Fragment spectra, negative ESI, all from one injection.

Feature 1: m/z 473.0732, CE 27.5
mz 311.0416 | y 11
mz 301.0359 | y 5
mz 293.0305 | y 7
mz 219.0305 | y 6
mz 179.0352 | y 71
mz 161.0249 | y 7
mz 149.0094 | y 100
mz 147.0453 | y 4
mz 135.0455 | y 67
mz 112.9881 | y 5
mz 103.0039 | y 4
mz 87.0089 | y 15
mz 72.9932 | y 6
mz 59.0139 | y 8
[M-H]- of Chicoric acid (C22H18O12); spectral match. O=C(C=Cc1ccc(O)c(O)c1)OC(C(=O)O)C(OC(=O)C=Cc1ccc(O)c(O)c1)C(=O)O. Compound class: Organic acids and derivatives > Carboxylic acids and derivatives.
Assigned peaks: 59.0139 C2H3O2- acetate or sugar cross-ring ion; 72.9932 C2HO3-; 87.0089 C3H3O3-; 103.0039 C3H3O4-; 112.9881 C4HO4-; 135.0455 C8H7O2- from *C=Cc1ccc(O)c(O)c1; 149.0094 C4H5O6-; 161.0249 C9H5O3- from *C(=O)C=Cc1ccc(O)c(O)c1; 179.0352 C9H7O4- caffeate; 219.0305 C11H7O5-

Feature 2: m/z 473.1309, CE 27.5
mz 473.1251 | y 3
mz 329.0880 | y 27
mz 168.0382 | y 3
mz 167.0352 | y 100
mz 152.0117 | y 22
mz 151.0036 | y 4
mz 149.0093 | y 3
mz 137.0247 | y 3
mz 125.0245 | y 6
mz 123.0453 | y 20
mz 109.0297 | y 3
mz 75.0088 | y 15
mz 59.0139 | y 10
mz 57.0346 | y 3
Ion C20H25O13-, likely [M-H]- of C20H26O13; structure open. Likely class: Tannins.
Assigned peaks: 59.0139 C2H3O2-; 75.0088 C2H3O3-; 123.0453 C7H7O2-; 125.0245 C6H5O3-; 152.0117 C7H4O4-•; 167.0352 C8H7O4-; 329.0880 C14H17O9-; 473.1251 C20H25O13- (precursor)

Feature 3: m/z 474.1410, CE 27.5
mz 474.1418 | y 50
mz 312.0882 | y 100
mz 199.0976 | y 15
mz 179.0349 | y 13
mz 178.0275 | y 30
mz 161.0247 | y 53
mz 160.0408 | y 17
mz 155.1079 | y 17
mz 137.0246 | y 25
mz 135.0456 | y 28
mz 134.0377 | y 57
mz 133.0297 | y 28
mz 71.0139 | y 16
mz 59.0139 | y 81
Ion C23H24NO10-, likely [M-H]- of C23H25NO10; structure open.
Assigned peaks: 59.0139 C2H3O2-; 71.0139 C3H3O2-; 133.0297 C8H5O2-; 134.0377 C8H6O2-•; 135.0456 C8H7O2-; 137.0246 C7H5O3-; 155.1079 C9H15O2-; 160.0408 C9H6NO2-; 161.0247 C9H5O3-; 178.0275 C9H6O4-•; 179.0349 C9H7O4-; 199.0976 C10H15O4-; 312.0882 C17H14NO5-; 474.1418 C23H24NO10- (precursor)

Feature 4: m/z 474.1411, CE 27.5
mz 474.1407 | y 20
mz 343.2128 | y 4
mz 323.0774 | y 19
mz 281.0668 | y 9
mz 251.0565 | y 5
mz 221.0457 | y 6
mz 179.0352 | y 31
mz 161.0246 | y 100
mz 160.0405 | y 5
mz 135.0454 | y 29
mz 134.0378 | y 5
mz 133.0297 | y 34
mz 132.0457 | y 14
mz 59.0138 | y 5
Ion C23H24NO10-, likely [M-H]- of C23H25NO10; structure open. Likely class: Cinnamic acids and derivatives.
Assigned peaks: 59.0138 C2H3O2-; 132.0457 C8H6NO-; 133.0297 C8H5O2-; 135.0454 C8H7O2-; 160.0405 C9H6NO2-; 161.0246 C9H5O3-; 179.0352 C9H7O4-; 221.0457 C11H9O5-; 251.0565 C12H11O6-; 281.0668 C13H13O7-; 323.0774 C15H15O8-; 474.1407 C23H24NO10- (precursor)

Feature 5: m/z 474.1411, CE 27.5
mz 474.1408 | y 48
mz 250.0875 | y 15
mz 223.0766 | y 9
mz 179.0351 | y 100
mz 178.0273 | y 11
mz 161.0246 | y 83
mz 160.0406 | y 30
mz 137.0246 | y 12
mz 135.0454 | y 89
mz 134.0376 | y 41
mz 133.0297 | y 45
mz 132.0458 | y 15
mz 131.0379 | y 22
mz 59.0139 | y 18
Ion C23H24NO10-, likely [M-H]- of C23H25NO10; structure open. Likely class: Cinnamic acids and derivatives.
Assigned peaks: 59.0139 C2H3O2-; 131.0379 C8H5NO-•; 132.0458 C8H6NO-; 133.0297 C8H5O2-; 134.0376 C8H6O2-•; 135.0454 C8H7O2-; 137.0246 C7H5O3-; 160.0406 C9H6NO2-; 161.0246 C9H5O3-; 178.0273 C9H6O4-•; 179.0351 C9H7O4-; 223.0766 C15H11O2-; 250.0875 C16H12NO2-; 474.1408 C23H24NO10- (precursor)

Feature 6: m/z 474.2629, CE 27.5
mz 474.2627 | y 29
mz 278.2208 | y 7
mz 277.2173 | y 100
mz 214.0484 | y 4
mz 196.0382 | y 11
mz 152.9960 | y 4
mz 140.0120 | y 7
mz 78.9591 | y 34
Fragments are those of a lysophosphatidylethanolamine. Mass fits LPE 18:3, C23H42NO7P, as [M-H]-.
Assigned peaks: 78.9591 O3P-; 140.0120 C2H7NO4P-; 196.0382 C5H11NO5P-; 277.2173 C18H29O2-; 474.2627 C23H41NO7P- (precursor)

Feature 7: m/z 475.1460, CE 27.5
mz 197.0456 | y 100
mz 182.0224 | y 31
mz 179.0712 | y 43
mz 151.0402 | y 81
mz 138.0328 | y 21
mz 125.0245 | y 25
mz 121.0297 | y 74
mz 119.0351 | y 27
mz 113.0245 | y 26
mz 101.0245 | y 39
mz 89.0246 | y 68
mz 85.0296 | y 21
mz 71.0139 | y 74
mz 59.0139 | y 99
Ion C20H27O13-, likely [M-H]- of C20H28O13; structure open.
Structure candidates for C20H28O13 [M-H]-, most likely first: COC(=O)c1ccccc1OC1OC(COC2OC(CO)C(O)C(O)C2O)C(O)C(O)C1O (in silico), p=0.15; other, p=0.85
Assigned peaks: 59.0139 C2H3O2-; 71.0139 C3H3O2-; 85.0296 C4H5O2-; 89.0246 C3H5O3-; 101.0245 C4H5O3-; 113.0245 C5H5O3-; 119.0351 C4H7O4-; 121.0297 C7H5O2-; 125.0245 C6H5O3-; 138.0328 C7H6O3-•; 151.0402 C8H7O3-; 179.0712 C10H11O3-; 182.0224 C8H6O5-•; 197.0456 C9H9O5-

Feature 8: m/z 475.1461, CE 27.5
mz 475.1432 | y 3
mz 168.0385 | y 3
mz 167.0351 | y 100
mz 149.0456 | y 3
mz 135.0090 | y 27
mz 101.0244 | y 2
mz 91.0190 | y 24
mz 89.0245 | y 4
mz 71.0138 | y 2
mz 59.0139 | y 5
Ion formula C20H27O13-; adduct and structure open. Likely class: Organooxygen compounds.
Assigned peaks: 59.0139 C2H3O2-; 167.0351 C8H7O4-; 475.1432 C20H27O13- (precursor)

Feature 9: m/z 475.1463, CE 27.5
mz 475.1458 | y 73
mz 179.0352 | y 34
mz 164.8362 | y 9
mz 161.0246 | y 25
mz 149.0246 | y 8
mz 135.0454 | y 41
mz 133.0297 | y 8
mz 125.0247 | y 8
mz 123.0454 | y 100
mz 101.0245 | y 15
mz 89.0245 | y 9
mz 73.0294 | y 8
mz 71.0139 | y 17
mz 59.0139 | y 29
Ion formula C20H27O13-; adduct and structure open.
Assigned peaks: 59.0139 C2H3O2-; 71.0139 C3H3O2-; 73.0294 C3H5O2-; 89.0245 C3H5O3-; 101.0245 C4H5O3-; 123.0454 C7H7O2-; 125.0247 C6H5O3-; 133.0297 C8H5O2-; 135.0454 C8H7O2-; 149.0246 C8H5O3-; 161.0246 C9H5O3-; 179.0352 C9H7O4-; 475.1458 C20H27O13- (precursor)

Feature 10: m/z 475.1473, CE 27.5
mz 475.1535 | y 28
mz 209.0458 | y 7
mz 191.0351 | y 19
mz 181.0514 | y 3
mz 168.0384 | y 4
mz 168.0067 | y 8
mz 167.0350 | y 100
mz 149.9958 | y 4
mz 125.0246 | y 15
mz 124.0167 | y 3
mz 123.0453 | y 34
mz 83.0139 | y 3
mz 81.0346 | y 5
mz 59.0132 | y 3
Ion C20H27O13-, likely [M-H]- of C20H28O13; structure open. Likely class: Organooxygen compounds.
Structure candidates for C20H28O13 [M-H]-, most likely first: CC(=O)c1c(O)cc(OC2OC(CO)C(O)C(O)C2OC2OC(C)C(O)C(O)C2O)cc1O, p=0.30; other, p=0.70
Assigned peaks: 81.0346 C5H5O-; 123.0453 C7H7O2-; 125.0246 C6H5O3-; 167.0350 C8H7O4-; 191.0351 C10H7O4-; 209.0458 C10H9O5-

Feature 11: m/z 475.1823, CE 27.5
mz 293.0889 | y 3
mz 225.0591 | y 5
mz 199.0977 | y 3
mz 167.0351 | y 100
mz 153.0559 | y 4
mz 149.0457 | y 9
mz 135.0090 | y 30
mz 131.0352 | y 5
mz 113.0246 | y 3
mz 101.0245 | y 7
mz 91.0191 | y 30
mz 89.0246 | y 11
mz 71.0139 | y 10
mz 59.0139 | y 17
Ion formula C21H31O12-; adduct and structure open.
Assigned peaks: 59.0139 C2H3O2-; 71.0139 C3H3O2-; 89.0246 C3H5O3-; 101.0245 C4H5O3-; 131.0352 C5H7O4-; 149.0457 C5H9O5-; 167.0351 C8H7O4-

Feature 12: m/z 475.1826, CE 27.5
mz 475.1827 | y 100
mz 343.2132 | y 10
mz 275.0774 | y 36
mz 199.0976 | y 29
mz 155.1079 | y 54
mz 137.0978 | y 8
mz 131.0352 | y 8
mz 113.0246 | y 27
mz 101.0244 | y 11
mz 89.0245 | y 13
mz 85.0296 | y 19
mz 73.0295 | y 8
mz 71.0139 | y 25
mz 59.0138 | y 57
Ion formula C21H31O12-; adduct and structure open.
Assigned peaks: 59.0138 C2H3O2-; 71.0139 C3H3O2-; 73.0295 C3H5O2-; 85.0296 C4H5O2-; 89.0245 C3H5O3-; 101.0244 C4H5O3-; 113.0246 C5H5O3-; 131.0352 C5H7O4-; 137.0978 C9H13O-; 155.1079 C9H15O2-; 199.0976 C10H15O4-; 275.0774 C11H15O8-; 343.2132 C18H31O6-; 475.1827 C21H31O12- (precursor)

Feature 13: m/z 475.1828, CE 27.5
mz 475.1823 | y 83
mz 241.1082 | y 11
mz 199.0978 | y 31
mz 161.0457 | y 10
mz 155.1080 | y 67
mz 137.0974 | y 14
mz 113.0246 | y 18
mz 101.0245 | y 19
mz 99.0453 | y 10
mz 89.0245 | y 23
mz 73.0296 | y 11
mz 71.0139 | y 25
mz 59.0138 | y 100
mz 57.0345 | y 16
Ion C21H31O12-, likely [M-H]- of C21H32O12; structure open.
Assigned peaks: 57.0345 C3H5O-; 59.0138 C2H3O2-; 71.0139 C3H3O2-; 73.0296 C3H5O2-; 89.0245 C3H5O3-; 99.0453 C5H7O2-; 101.0245 C4H5O3-; 113.0246 C5H5O3-; 137.0974 C9H13O-; 155.1080 C9H15O2-; 161.0457 C6H9O5-; 199.0978 C10H15O4-; 241.1082 C12H17O5-; 475.1823 C21H31O12- (precursor)

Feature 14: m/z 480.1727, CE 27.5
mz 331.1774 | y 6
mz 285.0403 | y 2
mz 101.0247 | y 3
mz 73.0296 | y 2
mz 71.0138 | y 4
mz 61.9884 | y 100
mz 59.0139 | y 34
Formula only (level 4): ion C19H30NO13-; adduct uncertain.
Assigned peaks: 59.0139 C2H3O2-; 71.0138 C3H3O2-; 331.1774 C16H27O7-

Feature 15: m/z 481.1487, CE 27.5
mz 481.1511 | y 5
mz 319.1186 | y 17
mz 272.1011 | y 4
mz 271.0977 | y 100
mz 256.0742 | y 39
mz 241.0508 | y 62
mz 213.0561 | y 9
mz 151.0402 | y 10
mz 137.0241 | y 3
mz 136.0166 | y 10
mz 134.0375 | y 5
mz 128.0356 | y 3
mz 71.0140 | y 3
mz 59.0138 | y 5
Unassigned.

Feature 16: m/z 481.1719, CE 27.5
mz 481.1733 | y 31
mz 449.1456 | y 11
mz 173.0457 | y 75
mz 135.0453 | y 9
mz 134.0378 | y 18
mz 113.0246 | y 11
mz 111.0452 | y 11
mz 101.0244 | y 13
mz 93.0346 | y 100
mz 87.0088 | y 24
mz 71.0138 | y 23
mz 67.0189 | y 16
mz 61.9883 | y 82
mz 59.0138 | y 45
Ion formula C23H29O11-; adduct and structure open. Likely class: Organooxygen compounds.
Assigned peaks: 59.0138 C2H3O2-; 67.0189 C4H3O-; 71.0138 C3H3O2-; 87.0088 C3H3O3-; 93.0346 C6H5O-; 101.0244 C4H5O3-; 111.0452 C6H7O2-; 113.0246 C5H5O3-; 134.0378 C8H6O2-•; 135.0453 C8H7O2-; 173.0457 C7H9O5-; 449.1456 C22H25O10- (loss of CH4O); 481.1733 C23H29O11- (precursor)

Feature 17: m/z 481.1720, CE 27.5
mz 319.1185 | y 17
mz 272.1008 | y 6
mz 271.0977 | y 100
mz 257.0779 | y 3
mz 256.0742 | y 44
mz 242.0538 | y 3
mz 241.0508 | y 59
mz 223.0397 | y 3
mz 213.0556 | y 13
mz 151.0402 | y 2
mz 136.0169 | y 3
Ion C23H29O11-, likely [M-H]- of C23H30O11; structure open. Likely class: Stilbenes.
Structure candidates for C23H30O11 [M-H]-, most likely first: COc1cc(C(CO)C(O)c2ccc(OC3OC(CO)C(O)C(O)C3O)c(OC)c2)ccc1O, p=0.19; COc1cc(C(O)C(CO)c2ccc(OC3OC(CO)C(O)C(O)C3O)c(OC)c2)ccc1O (in silico), p=0.07; other, p=0.74
Assigned peaks: 213.0556 C13H9O3-; 241.0508 C14H9O4-; 256.0742 C15H12O4-•; 271.0977 C16H15O4-; 319.1185 C17H19O6-

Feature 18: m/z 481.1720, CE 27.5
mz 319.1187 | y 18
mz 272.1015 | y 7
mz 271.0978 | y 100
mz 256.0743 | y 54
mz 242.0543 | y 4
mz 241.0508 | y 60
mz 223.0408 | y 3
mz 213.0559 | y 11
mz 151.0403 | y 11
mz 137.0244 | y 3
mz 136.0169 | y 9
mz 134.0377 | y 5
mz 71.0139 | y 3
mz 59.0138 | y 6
Ion C23H29O11-, likely [M-H]- of C23H30O11; structure open. Likely class: Stilbenes.
Structure candidates for C23H30O11 [M-H]-, most likely first: COc1cc(C(CO)C(O)c2ccc(OC3OC(CO)C(O)C(O)C3O)c(OC)c2)ccc1O, p=0.19; COc1cc(C(O)C(CO)c2ccc(OC3OC(CO)C(O)C(O)C3O)c(OC)c2)ccc1O (in silico), p=0.07; other, p=0.74
Assigned peaks: 59.0138 C2H3O2-; 151.0403 C8H7O3-; 213.0559 C13H9O3-; 241.0508 C14H9O4-; 256.0743 C15H12O4-•; 271.0978 C16H15O4-; 319.1187 C17H19O6-

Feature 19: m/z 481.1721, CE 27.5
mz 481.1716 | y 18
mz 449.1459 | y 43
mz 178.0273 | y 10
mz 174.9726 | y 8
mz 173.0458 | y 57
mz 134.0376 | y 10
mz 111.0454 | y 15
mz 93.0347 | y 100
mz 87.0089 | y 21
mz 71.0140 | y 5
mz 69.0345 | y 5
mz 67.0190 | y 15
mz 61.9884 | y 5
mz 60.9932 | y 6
Ion C23H29O11-, likely [M-H]- of C23H30O11; structure open. Likely class: Organooxygen compounds.
Assigned peaks: 60.9932 CHO3-; 67.0190 C4H3O-; 69.0345 C4H5O-; 71.0140 C3H3O2-; 87.0089 C3H3O3-; 93.0347 C6H5O-; 111.0454 C6H7O2-; 173.0458 C7H9O5-; 174.9726 CH3O10-; 449.1459 C22H25O10- (loss of CH4O); 481.1716 C23H29O11- (precursor)

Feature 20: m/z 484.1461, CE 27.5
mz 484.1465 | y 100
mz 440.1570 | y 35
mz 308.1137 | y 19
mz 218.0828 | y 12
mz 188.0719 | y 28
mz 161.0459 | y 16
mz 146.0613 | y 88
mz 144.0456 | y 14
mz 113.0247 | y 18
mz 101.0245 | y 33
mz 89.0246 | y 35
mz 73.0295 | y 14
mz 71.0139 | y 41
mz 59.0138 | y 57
Ion C21H26NO12-, likely [M-H]- of C21H27NO12; structure open.
Assigned peaks: 59.0138 C2H3O2-; 71.0139 C3H3O2-; 73.0295 C3H5O2-; 89.0246 C3H5O3-; 101.0245 C4H5O3-; 113.0247 C5H5O3-; 144.0456 C9H6NO-; 146.0613 C9H8NO-; 161.0459 C6H9O5-; 188.0719 C11H10NO2-; 218.0828 C12H12NO3-; 308.1137 C15H18NO6-; 440.1570 C20H26NO10- (loss of CO2); 484.1465 C21H26NO12- (precursor)

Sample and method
Source given for the study: Clematis chinensis
Mass spectrometer: Q Exactive
Study: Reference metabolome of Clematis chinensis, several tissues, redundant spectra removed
